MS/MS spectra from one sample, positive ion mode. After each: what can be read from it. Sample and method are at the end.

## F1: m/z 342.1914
123.080 140 C8H11O+
151.112 122 C10H15O+
171.102 385 C9H15O3+
177.091 183 C11H13O2+
179.107 222 C11H15O2+
205.086 173
221.117 148 C13H17O3+
223.097 999 C12H15O4+
241.107 183 C12H17O5+
253.144 119 C14H21O4+ loss of C3H7NO2
Assignment: C17H28NO6+; most likely C17H24O6 as [M+NH4]+. No structure assigned. Retention time: 8.8 min.

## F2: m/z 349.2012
107.086 349 C8H11+
119.086 297 C9H11+
133.101 286
231.139 396 C15H19O2+
257.154 471 C17H21O2+ loss of C3H8O3
285.185 320 C19H25O2+ loss of CH2O2 + H2O
304.227 313
313.181 351 C20H25O3+ loss of 2 H2O
331.191 699 C20H27O4+ loss of H2O
349.201 999 C20H29O5+ (precursor)
Assignment: Composition C20H29O5+; not identified further. Retention time: 8.8 min.

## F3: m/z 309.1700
107.049 692 C7H7O+
107.086 253 C8H11+
149.097 224 C10H13O+
153.055 259 C8H9O3+
167.071 999 C9H11O3+
193.086 307 C11H13O3+
194.089 392
217.123 470 C14H17O2+ loss of C3H8O3
249.149 363 C15H21O3+ loss of C2H4O2
292.163 794
Assignment: Composition C17H25O5+; not identified further. Retention time: 8.8 min.

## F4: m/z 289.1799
109.065 198 C7H9O+
145.101 220 C11H13+
171.117 229 C13H15+
187.112 245 C13H15O+
229.123 252 C15H17O2+ loss of C3H8O
229.159 266 C16H21O+ loss of C2H4O2
231.138 206 C15H19O2+ loss of C3H6O
243.175 221 C17H23O+ loss of CH2O2
271.169 578 C18H23O2+ loss of H2O
289.180 999 C18H25O3+ (precursor)
Assignment: Composition C18H25O3+; not identified further. Retention time: 8.8 min.

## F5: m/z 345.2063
95.086 231 C7H11+
107.086 225 C8H11+
109.065 201 C7H9O+
119.086 206 C9H11+
133.101 197
157.101 199 C12H13+
165.091 570 C10H13O2+
327.164 204
327.196 247 C21H27O3+ loss of H2O
345.206 999 C21H29O4+ (precursor)
Assignment: Composition C21H29O4+; not identified further. Retention time: 8.8 min.

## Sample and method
Source given for the study: Ocean Environmental Samples
Instrument: Q Exactive
Sample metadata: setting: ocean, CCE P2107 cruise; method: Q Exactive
Data set: 220420 CCEP2107JA EnvMetabOrbi
